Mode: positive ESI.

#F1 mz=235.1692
{"data": [[95.0855, 54, "C7H11+"], [123.0439, 35, "C7H7O2+"], [135.0802, 50, "C9H11O+"], [137.0595, 50, "C8H9O2+ loss of C7H14"], [147.0802, 82, "C10H11O+ loss of C5H12O"], [149.0959, 36, "C10H13O+ loss of C5H10O"], [151.0751, 290, "C9H11O2+ loss of C6H12"], [161.0959, 49, "C11H13O+ loss of C4H10O"], [165.0907, 399, "C10H13O2+ loss of C5H10"], [175.1115, 50, "C12H15O+ loss of C3H8O"], [179.1063, 110, "C11H15O2+ loss of C4H8"], [193.1219, 32, "C12H17O2+ loss of C3H6"], [217.1582, 112, "C15H21O+ loss of H2O"], [235.1688, 1000, "C15H23O2+ (precursor)"]]}
Identity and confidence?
Ion C15H23O2+, likely [M+H]+ of C15H22O2; structure open. Likely class: Organooxygen compounds. It comes off at 16.3 min.

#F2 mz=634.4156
{"data": [[103.0389, 1000, "C4H7O3+"], [121.0647, 110, "C8H9O+"], [133.0858, 79, "C6H13O3+"], [147.0650, 116, "C6H11O4+"], [147.0803, 66, "C10H11O+"], [165.0907, 150, "C10H13O2+"], [191.0923, 33], [191.1037, 28], [209.1168, 53, "C12H17O3+"], [233.1896, 210, "C16H25O+"], [235.1172, 72, "C10H19O6+"], [277.2160, 357, "C18H29O2+"], [321.2421, 27], [634.4148, 45, "C32H60NO11+ (precursor)"]]}
Annotation?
Ion C32H60NO11+, likely [M+NH4]+ of C32H56O11; structure open. It comes off at 16.6 min.
Possible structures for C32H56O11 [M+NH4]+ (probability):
- CC(C)(C)CC(C)(C)c1ccc(OCCOCCOCCOCCOCCOCCOCCOCCOCC(=O)O)cc1 (in silico): 0.16
- CCCCCCCCc1ccc(OCCOCCOCCOCCOCCOCCOCCOCCOCC(=O)O)cc1: 0.07
- CCCCCCCCc1ccccc1OCCOCCOCCOCCOCCOCCOCCOCCOCC(=O)O: 0.04
- not listed: 0.73

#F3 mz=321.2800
{"data": [[109.1011, 85, "C8H13+"], [121.1010, 49, "C9H13+"], [123.1167, 78, "C9H15+"], [137.0959, 159, "C9H13O+"], [139.1115, 76, "C9H15O+"], [149.1321, 59, "C11H17+"], [151.1114, 55, "C10H15O+"], [177.1270, 45, "C12H17O+"], [179.1427, 71, "C12H19O+"], [193.1581, 55, "C13H21O+"], [235.2052, 71, "C16H27O+ loss of C5H10O"], [261.2207, 56, "C18H29O+ loss of C3H8O"], [303.2679, 115, "C21H35O+ loss of H2O"], [321.2781, 1000, "C21H37O2+ (precursor)"]]}
Best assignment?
Ion C21H37O2+, likely [M+H]+ of C21H36O2; structure open. It comes off at 16.7 min.

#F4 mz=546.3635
{"data": [[103.0390, 1000, "C4H7O3+"], [121.0647, 159, "C8H9O+"], [133.0858, 68, "C6H13O3+"], [147.0651, 105, "C6H11O4+"], [147.0804, 57, "C10H11O+"], [165.0908, 238, "C10H13O2+"], [191.0921, 26], [209.1169, 96, "C12H17O3+"], [233.1897, 179, "C16H25O+"], [235.1173, 75, "C10H19O6+"], [277.2161, 311, "C18H29O2+"], [321.2421, 23], [417.2118, 40], [546.3622, 40, "C28H52NO9+ (precursor)"]]}
What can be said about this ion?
Ion C28H52NO9+, likely [M+NH4]+ of C28H48O9; structure open. Likely class: Benzene and substituted derivatives. It comes off at 17.3 min.
Possible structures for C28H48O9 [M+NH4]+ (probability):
- CC(C)(C)CC(C)(C)c1ccc(OCCOCCOCCOCCOCCOCCOCC(=O)O)cc1 (in silico): 0.21
- not listed: 0.79

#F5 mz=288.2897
{"data": [[106.0861, 141, "C4H12NO2+"], [149.0595, 5], [178.0704, 9], [227.1996, 10], [270.2275, 5], [270.2787, 14, "C17H36NO+ loss of H2O"], [288.2890, 1000, "C17H38NO2+ (precursor)"]]}
What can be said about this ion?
Composition C17H38NO2+; not identified further. It comes off at 17.5 min.
Possible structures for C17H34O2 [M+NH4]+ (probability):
- Methyl hexadecanoate, CCCCCCCCCCCCCCCC(=O)OC: 0.30
- FA 17:0, CCCCCCCCCCCCCCCCC(=O)O: 0.06
- not listed: 0.64

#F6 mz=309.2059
{"data": [[109.1010, 243, "C8H13+"], [119.0488, 962, "C8H7O+"], [123.1166, 157, "C9H15+"], [135.0801, 207, "C9H11O+"], [175.1112, 231, "C12H15O+"], [179.1060, 209, "C11H15O2+"], [193.1216, 567, "C12H17O2+"], [203.1060, 152], [209.1164, 145, "C12H17O3+"], [221.1163, 479, "C13H17O3+ loss of C5H12O"], [249.1841, 508, "C16H25O2+ loss of C2H4O2"], [253.1425, 620, "C14H21O4+ loss of C4H8"], [277.1789, 957, "C17H25O3+ loss of CH4O"], [309.2054, 1000, "C18H29O4+ (precursor)"]]}
What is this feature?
Composition C18H29O4+; not identified further. It comes off at 18.0 min.

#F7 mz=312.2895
{"data": [[95.0855, 69, "C7H11+"], [97.1011, 40, "C7H13+"], [109.1011, 61, "C8H13+"], [123.1165, 39], [137.1322, 22], [270.2784, 193, "C17H36NO+ loss of C2H2O"], [284.2941, 1000, "C18H38NO+ loss of CO"], [312.2890, 417, "C19H38NO2+ (precursor)"]]}
Which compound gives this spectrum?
Ion C19H38NO2+, likely [M+H]+ of C19H37NO2; structure open. It comes off at 18.4 min.
Possible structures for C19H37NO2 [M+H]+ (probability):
- N-formyloctadecanamide, CCCCCCCCCCCCCCCCCC(=O)NC=O: 0.12
- not listed: 0.88

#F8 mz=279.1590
{"data": [[95.0854, 30, "C7H11+"], [109.1011, 37, "C8H13+"], [121.1015, 20, "C9H13+"], [123.1164, 25, "C9H15+"], [141.1272, 24], [149.0229, 1000, "C8H5O3+"], [261.2217, 49]]}
Best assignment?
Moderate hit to Dibutyl phthalate, CCCCOC(=O)c1ccccc1C(=O)OCCCC; C16H22O4 as [M+H]+. The formula is firmer than the structure. Belongs to Benzenoids > Benzene and substituted derivatives. It comes off at 19.0 min.

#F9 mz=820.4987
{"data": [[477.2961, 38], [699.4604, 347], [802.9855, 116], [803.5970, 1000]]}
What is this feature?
Not annotated. It comes off at 19.1 min.

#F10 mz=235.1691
{"data": [[97.1011, 197, "C7H13+"], [109.1010, 86, "C8H13+"], [123.0438, 268, "C7H7O2+"], [137.0593, 223, "C8H9O2+ loss of C7H14"], [151.0749, 438, "C9H11O2+ loss of C6H12"], [161.0957, 182, "C11H13O+ loss of C4H10O"], [165.0905, 588, "C10H13O2+ loss of C5H10"], [179.1061, 319, "C11H15O2+ loss of C4H8"], [189.0906, 123], [189.1631, 103, "C14H21+ loss of CH2O2"], [193.1216, 130, "C12H17O2+ loss of C3H6"], [207.1737, 102, "C14H23O+ loss of CO"], [217.1579, 148, "C15H21O+ loss of H2O"], [235.1685, 1000, "C15H23O2+ (precursor)"]]}
Best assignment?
Composition C15H23O2+; not identified further. It comes off at 20.1 min.

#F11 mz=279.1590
{"data": [[95.0855, 29, "C7H11+"], [109.1010, 37, "C8H13+"], [123.1167, 23, "C9H15+"], [149.0230, 1000, "C8H5O3+"], [261.2209, 35]]}
Best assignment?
Neutral formula C16H22O4 ([M+H]+); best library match Dibutyl phthalate, SMILES CCCCOC(=O)c1ccccc1C(=O)OCCCC. Isomers are not excluded. Compound class: Benzene and substituted derivatives. It comes off at 20.1 min.

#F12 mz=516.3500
{"data": [[103.0388, 1000, "C4H7O3+"], [121.0645, 160, "C8H9O+"], [133.0856, 59], [147.0648, 72, "C6H11O4+"], [147.0803, 32], [165.0905, 219, "C10H13O2+"], [191.0919, 21], [209.1166, 138, "C12H17O3+"], [235.1168, 61, "C10H19O6+"], [247.2050, 122, "C17H27O+"], [291.2312, 190, "C19H31O2+"], [373.1846, 91, "C18H29O8+"], [516.3514, 32, "C27H50NO8+ (precursor)"]]}
Best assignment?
Ion C27H50NO8+, likely [M+NH4]+ of C27H46O8; structure open. It comes off at 20.6 min.
Possible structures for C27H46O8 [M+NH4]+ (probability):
- CCCCCCCCCc1ccc(OCCOCCOCCOCCOCCOCC(=O)O)cc1: 0.17
- CCCCCCC(C)(C)c1ccc(OCCOCCOCCOCCOCCOCC(=O)O)cc1 (in silico): 0.06
- CCC(C)CCC(CC)c1ccc(OCCOCCOCCOCCOCCOCC(=O)O)cc1: 0.04
- not listed: 0.73

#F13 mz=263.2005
{"data": [[107.0491, 119, "C7H7O+"], [123.1168, 249, "C9H15+"], [132.1382, 535], [133.0647, 152, "C9H9O+"], [135.0803, 686, "C9H11O+"], [147.0803, 321, "C10H11O+"], [149.0959, 487, "C10H13O+"], [151.0752, 737, "C9H11O2+"], [161.0959, 375, "C11H13O+"], [165.0908, 341, "C10H13O2+ loss of C7H14"], [175.1115, 1000, "C12H15O+ loss of C5H12O"], [179.1064, 528, "C11H15O2+ loss of C6H12"], [189.1271, 201, "C13H17O+ loss of C4H10O"], [263.2003, 960, "C17H27O2+ (precursor)"]]}
What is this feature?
Composition C17H27O2+; not identified further. It comes off at 20.6 min.

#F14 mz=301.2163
{"data": [[140.1431, 34], [149.0592, 29], [188.0826, 83], [189.0905, 252, "C12H13O2+"], [216.1140, 34], [217.1216, 1000, "C14H17O2+ loss of C6H12"], [301.2154, 905, "C20H29O2+ (precursor)"]]}
Which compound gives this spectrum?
Composition C20H29O2+; not identified further. It comes off at 20.8 min.

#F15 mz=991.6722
{"data": [[104.1067, 625, "C5H14NO+"], [184.0727, 886, "C5H15NO4P+"], [258.1095, 29], [313.2723, 22], [478.3273, 165], [496.3377, 1000]]}
Identity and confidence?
Composition C48H101N2O14P2+; not identified further. Likely class: Glycerophospholipids. It comes off at 21.0 min.

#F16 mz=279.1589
{"data": [[95.0855, 29, "C7H11+"], [109.1010, 42, "C8H13+"], [123.1166, 21, "C9H15+"], [135.1166, 22, "C10H15+"], [137.1320, 21, "C10H17+"], [149.0230, 1000, "C8H5O3+"], [261.2211, 43]]}
Best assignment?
Tentative: Dibutyl phthalate (C16H22O4, [M+H]+), CCCCOC(=O)c1ccccc1C(=O)OCCCC, or a close isomer. Class: Benzenoids > Benzene and substituted derivatives. It comes off at 21.2 min.

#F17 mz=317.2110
{"data": [[107.0490, 21, "C7H7O+"], [135.0802, 197, "C9H11O+"], [149.0594, 37, "C9H9O2+"], [149.0958, 34, "C10H13O+"], [163.0750, 72, "C10H11O2+"], [173.0956, 29, "C12H13O+"], [175.1114, 23, "C12H15O+"], [177.0905, 28, "C11H13O2+"], [187.1112, 26, "C13H15O+"], [191.1062, 313, "C12H15O2+"], [215.1060, 24, "C14H15O2+"], [233.1166, 46, "C14H17O3+ loss of C6H12"], [289.1791, 28, "C18H25O3+ loss of C2H4"], [317.2103, 1000, "C20H29O3+ (precursor)"]]}
What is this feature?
Composition C20H29O3+; not identified further. It comes off at 21.5 min.

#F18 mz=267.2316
{"data": [[95.0854, 395, "C7H11+"], [109.1010, 357, "C8H13+"], [113.0595, 349, "C6H9O2+"], [123.1166, 474, "C9H15+"], [137.1321, 774, "C10H17+"], [151.1477, 358, "C11H19+"], [165.1270, 299, "C11H17O+"], [165.1634, 148, "C12H21+"], [179.1426, 370, "C12H19O+ loss of C5H12O"], [183.1374, 876, "C11H19O2+ loss of C6H12"], [221.2258, 228, "C16H29+ loss of CH2O2"], [231.2100, 221, "C17H27+ loss of 2 H2O"], [249.2206, 860, "C17H29O+ loss of H2O"], [267.2308, 1000, "C17H31O2+ (precursor)"]]}
What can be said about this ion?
Ion C17H31O2+, likely [M+H]+ of C17H30O2; structure open. It comes off at 21.8 min.
Possible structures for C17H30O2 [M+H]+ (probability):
- 4-dodecyl-2-methyl-2H-furan-5-one, CCCCCCCCCCCCC1=CC(C)OC1=O: 0.11
- Capensifuranone, CCCC(C)CC(C)CC(C)C1OC(=O)C(C)=C1C: 0.07
- 2-heptyl-4-hexyl-2H-furan-5-one, CCCCCCCC1C=C(CCCCCC)C(=O)O1: 0.06
- not listed: 0.76

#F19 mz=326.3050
{"data": [[228.2096, 38], [242.2136, 33], [256.2894, 31], [268.2927, 23], [270.2893, 40], [284.2955, 122, "C18H38NO+ loss of C2H2O"], [291.2713, 105], [298.3102, 1000, "C19H40NO+ loss of CO"], [308.3048, 249], [309.2658, 346]]}
Annotation?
Composition C20H40NO2+; not identified further. It comes off at 21.9 min.

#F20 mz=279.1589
{"data": [[95.0854, 28, "C7H11+"], [109.1013, 32, "C8H13+"], [149.0230, 1000, "C8H5O3+"], [261.2212, 30]]}
What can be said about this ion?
Level 2: Dibutyl phthalate | C16H22O4 | [M+H]+ | CCCCOC(=O)c1ccccc1C(=O)OCCCC Regioisomers cannot be ruled out by MS2. (Benzenoids / Benzene and substituted derivatives). It comes off at 22.3 min.

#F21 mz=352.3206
{"data": [[95.0855, 324, "C7H11+"], [109.1011, 265, "C8H13+"], [121.1010, 85, "C9H13+"], [123.1167, 173, "C9H15+"], [128.1432, 208, "C8H18N+"], [142.1587, 915, "C9H20N+"], [156.1743, 88, "C10H22N+"], [163.1478, 96, "C12H19+"], [209.1531, 104, "C13H21O2+"], [210.1847, 195, "C13H24NO+"], [317.2834, 173, "C22H37O+ loss of H2O + NH3"], [334.3094, 88, "C22H40NO+ loss of H2O"], [335.2939, 1000, "C22H39O2+ loss of NH3"], [352.3210, 597, "C22H42NO2+ (precursor)"]]}
What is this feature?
Composition C22H42NO2+; not identified further. It comes off at 22.3 min.

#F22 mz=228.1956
{"data": [[95.0855, 534, "C7H11+"], [97.1011, 214, "C7H13+"], [109.1010, 516, "C8H13+"], [111.0803, 104, "C7H11O+"], [119.0854, 141, "C9H11+"], [133.1009, 190, "C10H13+ loss of C3H13NO2"], [137.0958, 110], [147.1165, 102, "C11H15+ loss of C2H11NO2"], [151.1478, 153, "C11H19+ loss of C2H7NO2"], [175.1477, 1000, "C13H19+ loss of 2 H2O + NH3"], [193.1581, 600, "C13H21O+ loss of H2O + NH3"], [210.1847, 793, "C13H24NO+ loss of H2O"], [211.1687, 263, "C13H23O2+ loss of NH3"], [228.1949, 717, "C13H26NO2+ (precursor)"]]}
Identity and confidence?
Composition C13H26NO2+; not identified further. Likely class: Fatty Acyls. It comes off at 22.4 min.

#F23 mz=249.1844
{"data": [[107.0489, 111, "C7H7O+"], [109.1010, 254, "C8H13+"], [132.1380, 191], [135.0801, 798, "C9H11O+"], [147.0801, 175, "C10H11O+"], [149.0957, 339, "C10H13O+"], [151.0750, 420, "C9H11O2+ loss of C7H14"], [161.0957, 101, "C11H13O+ loss of C5H12O"], [163.1113, 82, "C11H15O+ loss of C5H10O"], [165.0905, 134, "C10H13O2+ loss of C6H12"], [175.1113, 519, "C12H15O+ loss of C4H10O"], [179.1062, 207, "C11H15O2+ loss of C5H10"], [231.1735, 142, "C16H23O+ loss of H2O"], [249.1841, 1000, "C16H25O2+ (precursor)"]]}
What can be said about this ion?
Ion C16H25O2+, likely [M+H]+ of C16H24O2; structure open. It comes off at 22.6 min.

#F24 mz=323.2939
{"data": [[95.0854, 405, "C7H11+"], [99.0803, 164, "C6H11O+"], [109.1010, 772, "C8H13+"], [111.1166, 191, "C8H15+"], [121.1009, 209, "C9H13+"], [123.1166, 1000, "C9H15+"], [137.1322, 291, "C10H17+"], [149.1321, 217, "C11H17+"], [151.1476, 271, "C11H19+"], [165.1634, 188, "C12H21+"], [265.2519, 413, "C18H33O+ loss of C3H6O"], [281.2830, 355, "C19H37O+ loss of C2H2O"], [305.2809, 226, "C21H37O+ loss of H2O"], [323.2956, 568, "C21H39O2+ (precursor)"]]}
What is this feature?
Ion formula probably C21H39O2+. It comes off at 22.6 min.

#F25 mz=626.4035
{"data": [[103.0386, 109, "C4H7O3+"], [133.0643, 62, "C9H9O+"], [133.0857, 38], [135.0801, 576, "C9H11O+"], [173.0955, 197, "C12H13O+"], [191.1063, 35], [235.1322, 36], [253.1426, 69, "C14H21O4+"], [255.2306, 73, "C16H31O2+"], [285.1476, 403, "C18H21O3+"], [309.2052, 133, "C18H29O4+"], [309.2777, 152, "C20H37O2+"], [341.2099, 1000, "C22H29O3+"], [417.2031, 26]]}
What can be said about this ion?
Ion C37H56NO7+, likely [M+NH4]+ of C37H52O7; structure open. Likely class: Benzene and substituted derivatives. It comes off at 23.5 min.

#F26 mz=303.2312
{"data": [[149.0594, 76, "C9H9O2+"], [149.0959, 23], [173.0956, 342, "C12H13O+"], [175.1113, 23], [177.0905, 104, "C11H13O2+"], [187.1112, 21], [191.1061, 22], [201.1269, 1000, "C14H17O+"], [219.1374, 59, "C14H19O2+ loss of C6H12"], [303.2313, 951, "C20H31O2+ (precursor)"]]}
What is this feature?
Composition C20H31O2+; not identified further. It comes off at 24.8 min.

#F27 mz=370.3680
{"data": [[99.0804, 160, "C6H11O+"], [106.0859, 1000, "C4H12NO2+"], [109.1006, 170, "C8H13+"], [123.1163, 132, "C9H15+"], [127.1113, 148, "C8H15O+"], [155.1423, 633, "C10H19O+"], [183.1738, 643, "C12H23O+"], [211.2052, 222, "C14H27O+"], [308.2936, 235, "C20H38NO+ loss of C3H10O"], [309.2784, 174], [310.3090, 166, "C20H40NO+ loss of C3H8O"], [324.3250, 579, "C21H42NO+ loss of C2H6O"], [328.0806, 293], [352.3566, 954, "C23H46NO+ loss of H2O"]]}
What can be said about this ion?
Composition C23H48NO2+; not identified further. It comes off at 25.3 min.
Possible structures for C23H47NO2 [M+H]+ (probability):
- CCCCCCCCCCCCCCCCCNCCCCCC(=O)O: 0.05
- 2-[2-hydroxyethyl(nonadec-1-enyl)amino]ethanol, CCCCCCCCCCCCCCCCCC=CN(CCO)CCO: 0.05
- not listed: 0.90

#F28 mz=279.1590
{"data": [[95.0855, 29, "C7H11+"], [107.0852, 23], [109.1010, 33, "C8H13+"], [121.1008, 21, "C9H13+"], [123.1168, 22, "C9H15+"], [137.1325, 22, "C10H17+"], [149.0230, 1000, "C8H5O3+"], [261.2572, 34]]}
Which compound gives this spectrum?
Tentative: Dibutyl phthalate (C16H22O4, [M+H]+), CCCCOC(=O)c1ccccc1C(=O)OCCCC, or a close isomer. Compound class: Benzenoids / Benzene and substituted derivatives. It comes off at 25.5 min.

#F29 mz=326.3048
{"data": [[95.0854, 26], [109.1010, 22], [267.2675, 1000, "C18H35O+ loss of C2H5NO"], [298.3097, 186, "C19H40NO+ loss of CO"], [308.2940, 39], [326.3057, 108, "C20H40NO2+ (precursor)"]]}
Which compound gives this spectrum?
Ion C20H40NO2+, likely [M+H]+ of C20H39NO2; structure open. It comes off at 25.6 min.
Possible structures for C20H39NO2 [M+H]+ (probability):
- N-(2-oxoethyl)octadecanamide, CCCCCCCCCCCCCCCCCC(=O)NCC=O: 0.13
- not listed: 0.87

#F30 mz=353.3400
{"data": [[95.0854, 446, "C7H11+"], [97.1010, 526, "C7H13+"], [109.1010, 1000, "C8H13+"], [111.1166, 542, "C8H15+"], [123.1166, 789, "C9H15+"], [125.1322, 188, "C9H17+"], [127.1115, 177, "C8H15O+"], [135.1164, 126, "C10H15+"], [137.1321, 493, "C10H17+"], [149.1320, 279, "C11H17+"], [151.1477, 601, "C11H19+"], [165.1633, 179, "C12H21+"], [191.1789, 307, "C14H23+"], [193.1945, 134, "C14H25+"]]}
Best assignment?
Ion C23H45O2+, likely [M+H]+ of C23H44O2; structure open. It comes off at 26.2 min.

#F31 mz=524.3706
{"data": [[104.1069, 512, "C5H14NO+"], [184.0730, 1000, "C5H15NO4P+"], [258.1096, 27], [341.3044, 30], [506.3591, 105, "C26H53NO6P+ loss of H2O"], [524.3694, 266, "C26H55NO7P+ (precursor)"]]}
Identity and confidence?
Level 3: LPC 18:0 | C26H54NO7P | [M+H]+. The spectrum gives chain length, not branching or attachment site. It comes off at 26.4 min.

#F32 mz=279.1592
{"data": [[95.0854, 28, "C7H11+"], [109.1010, 29, "C8H13+"], [111.0803, 20], [123.1167, 25, "C9H15+"], [149.0229, 1000, "C8H5O3+"], [261.2568, 30]]}
What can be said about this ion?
Level 3: C16H22O4 | [M+H]+ | Dibutyl phthalate or isomer | CCCCOC(=O)c1ccccc1C(=O)OCCCC. (Benzenoids / Benzene and substituted derivatives). It comes off at 26.5 min.

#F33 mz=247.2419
{"data": [[93.0698, 106, "C7H9+"], [95.0854, 130, "C7H11+"], [107.0853, 148, "C8H11+"], [109.1010, 107, "C8H13+"], [121.1009, 306, "C9H13+"], [123.1165, 56, "C9H15+"], [135.1164, 444, "C10H15+"], [149.1320, 344, "C11H17+ loss of C7H14"], [163.1477, 197, "C12H19+ loss of C6H12"], [165.1633, 50, "C12H21+ loss of C6H10"], [177.1633, 135, "C13H21+ loss of C5H10"], [191.1788, 115, "C14H23+ loss of C4H8"], [205.1944, 49, "C15H25+ loss of C3H6"], [247.2411, 1000, "C18H31+ (precursor)"]]}
What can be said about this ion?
Composition C18H31+; not identified further. It comes off at 26.6 min.

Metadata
Sample origin: Homo sapiens
Mass spectrometer: LTQ Orbitrap Velos
This injection: method: lipidomics LC-MS/MS, HSST3 column, positive mode; time: 36 h; treatment: icMERS-CoV infection; material: primary lung fibroblasts
Data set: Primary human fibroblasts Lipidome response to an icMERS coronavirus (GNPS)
